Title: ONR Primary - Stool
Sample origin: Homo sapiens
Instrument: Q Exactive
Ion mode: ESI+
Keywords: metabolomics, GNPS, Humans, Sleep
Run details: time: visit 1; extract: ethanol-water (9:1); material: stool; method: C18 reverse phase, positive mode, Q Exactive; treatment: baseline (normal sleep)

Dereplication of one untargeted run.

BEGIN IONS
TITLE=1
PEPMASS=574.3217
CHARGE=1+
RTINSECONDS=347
81.070 468 C6H9+
89.060 507 C4H9O2+
93.070 381 C7H9+
95.049 485 C6H7O+
95.085 503 C7H11+
119.085 466 C9H11+
131.086 539 C10H11+
133.101 383
143.085 386 C11H11+
145.101 421 C11H13+
157.101 480 C12H13+
173.132 516 C13H17+
199.148 999 C15H19+
257.189 917 C18H25O+
END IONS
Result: C28H48NO11+; most likely C28H44O11 as [M+NH4]+. No structure assigned.

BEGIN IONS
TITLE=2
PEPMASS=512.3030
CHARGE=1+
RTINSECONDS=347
108.011 40
126.022 779 C2H8NO3S+
151.075 999 C9H11O2+
152.079 46
161.096 51 C11H13O+
175.112 150 C12H15O+
177.091 37
189.127 118 C13H17O+
191.106 192 C12H15O2+
205.122 60 C13H17O2+
362.235 35
369.279 41 C25H37O2+
374.236 36
387.289 62 C25H39O3+
END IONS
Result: C27H46NO6S+; most likely C27H45NO6S as [M+H]+. No structure assigned.
Structure candidates for C27H45NO6S [M+H]+, most likely first: Cc1c(O)cc2c(c1C)OC(C)(CCCC(C)CCCC(C)CCC(=O)NCCS(=O)(=O)O)CC2 (in silico): 0.17; not listed: 0.83

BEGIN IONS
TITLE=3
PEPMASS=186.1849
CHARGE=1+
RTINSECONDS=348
57.070 361 C4H9+
71.086 146 C5H11+
79.054 12
81.070 12
85.101 156 C6H13+
91.054 11
105.070 24
117.070 21
131.086 82
143.085 29
145.101 104
159.117 35
186.185 999 precursor
END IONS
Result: Composition C11H24NO+; not identified further.

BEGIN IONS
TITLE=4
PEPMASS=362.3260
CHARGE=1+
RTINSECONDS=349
57.070 37 C4H9+
58.066 45 C3H8N+
69.070 36 C5H9+
74.060 71 C3H8NO+
83.086 37 C6H11+
86.060 51 C4H8NO+
88.076 105 C4H10NO+
97.101 49 C7H13+
104.070 37 C4H10NO2+
132.102 37 C6H14NO2+
166.108 42 C6H16NO4+
270.279 320 C17H36NO+
314.305 108 C19H40NO2+
362.326 999 precursor
END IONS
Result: Composition C20H44NO4+; not identified further.

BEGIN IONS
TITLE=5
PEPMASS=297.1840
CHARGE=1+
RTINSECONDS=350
69.070 156 C5H9+
95.085 116 C7H11+
135.080 84 C9H11O+
147.117 84 C11H15+
159.080 152 C11H11O+
197.132 106 C15H17+
199.112 109 C14H15O+
201.127 76 C14H17O+
223.112 128 C16H15O+
225.129 75
227.107 213 C15H15O2+
241.122 162 C16H17O2+
279.174 237 C20H23O+
297.184 999 precursor
END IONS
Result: Composition C20H25O2+; not identified further.

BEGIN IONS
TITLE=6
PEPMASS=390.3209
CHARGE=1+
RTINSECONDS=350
58.066 134 C3H8N+
86.060 655 C4H8NO+
88.076 194 C4H10NO+
90.055 129 C3H8NO2+
102.055 151 C4H8NO2+
104.071 81 C4H10NO2+
132.065 999 C5H10NO3+
284.294 72 C18H38NO+
308.294 59 C20H38NO+
326.305 117 C20H40NO2+
344.316 90 C20H42NO3+
354.301 88 C21H40NO3+
372.311 188 C21H42NO4+
390.321 430 precursor
END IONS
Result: C21H44NO5+; most likely C21H43NO5 as [M+H]+. No structure assigned.
Structure candidates for C21H43NO5 [M+H]+, most likely first: CCCCCCCCCCCCCCC(O)C(O)C(CO)NC(C)C(=O)O (in silico): 0.18; not listed: 0.82

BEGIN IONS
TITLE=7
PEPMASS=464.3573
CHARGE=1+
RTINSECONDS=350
60.045 257 C2H6NO+
81.070 143 C6H9+
84.045 178 C4H6NO+
95.085 200 C7H11+
97.028 214 C5H5O2+
144.065 148 C6H10NO3+
284.295 354 C18H38NO+
308.294 352
326.305 479 C20H40NO2+
368.316 130 C22H42NO3+
410.327 222 C24H44NO4+
428.337 703 C24H46NO5+
446.347 999 C24H48NO6+
464.358 355 precursor
END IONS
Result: C24H50NO7+; most likely C24H49NO7 as [M+H]+. No structure assigned.

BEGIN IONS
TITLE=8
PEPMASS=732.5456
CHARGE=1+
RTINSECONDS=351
57.034 68 C3H5O+
59.050 999 C3H7O+
87.044 81 C4H7O2+
89.060 44 C4H9O2+ (*COC(C)CO)
115.075 42 C6H11O2+
117.091 352 C6H13O2+
171.138 97 C10H19O2+
175.133 102 C9H19O3+
233.175 31
END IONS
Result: Best structure, with high confidence: PPG (12), CC(O)COC(C)COC(C)COC(C)COC(C)COC(C)COC(C)COC(C)COC(C)COC(C)COC(C)COC(C)CO (C36H74O13, [M+NH4]+). Class: Organooxygen compounds.
Structure candidates for C36H74O13 [M+NH4]+, most likely first: PPG (12), CC(O)COC(C)COC(C)COC(C)COC(C)COC(C)COC(C)COC(C)COC(C)COC(C)COC(C)COC(C)CO: 0.94; not listed: 0.06

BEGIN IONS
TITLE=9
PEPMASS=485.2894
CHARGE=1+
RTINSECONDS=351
81.070 409 C6H9+
89.060 999
95.086 451 C7H11+
119.086 385 C9H11+
133.086 382
145.101 490 C11H13+
147.117 748 C11H15+
159.117 377 C12H15+
199.148 495 C15H19+
213.164 336 C16H21+
227.201 547 C14H27O2+
421.273 680 C28H37O3+
467.278 449 C29H39O5+
485.289 910 precursor
END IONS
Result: Composition C29H41O6+; not identified further. Class: Steroids and steroid derivatives.

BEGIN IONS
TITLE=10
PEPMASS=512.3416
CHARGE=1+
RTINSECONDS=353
57.070 46 C4H9+
87.044 444 C4H7O2+
89.060 44 C4H9O2+
95.085 31
126.022 162
151.075 202 C9H11O2+
171.138 999 C10H19O2+
175.112 38
191.107 44 C12H15O2+
END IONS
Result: C24H50NO10+; most likely C24H46O10 as [M+NH4]+. No structure assigned.
Structure candidates for C24H46O10 [M+NH4]+, most likely first: CCCCCCCC(=O)OCCOCCOCCOCCOCCOCCOCCOC(C)=O: 0.21; CCCCC(CC)C(=O)OCCOCCOCCOCCOCCOCCOCCOC(C)=O: 0.11; CCCCCCCC(=O)OCCOCCOCCOCCOCCOCCOCCC(=O)OC: 0.09; not listed: 0.59

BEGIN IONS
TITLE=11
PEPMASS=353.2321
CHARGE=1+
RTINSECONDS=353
67.055 522 C5H7+
81.070 783 C6H9+
93.070 670 C7H9+
95.086 999 C7H11+
105.070 549 C8H9+
107.085 615 C8H11+
109.101 717 C8H13+
119.086 666 C9H11+
121.101 478 C9H13+
133.101 702
159.117 513 C12H15+
175.148 591 C13H19+
215.179 465 C16H23+
293.172 626
END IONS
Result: C20H33O5+; most likely C20H32O5 as [M+H]+. No structure assigned.

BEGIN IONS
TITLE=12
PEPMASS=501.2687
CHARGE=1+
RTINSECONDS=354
81.070 398 C6H9+
91.054 326 C7H7+
93.070 395 C7H9+
95.086 401 C7H11+
105.070 323 C8H9+
107.086 360 C8H11+
117.070 366 C9H9+
119.086 466 C9H11+
131.086 675 C10H11+
133.101 330
145.101 841 C11H13+
159.117 608 C12H15+
201.164 999 C15H21+
261.185 346 C17H25O2+
END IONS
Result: Ion formula probably C25H41O10+.
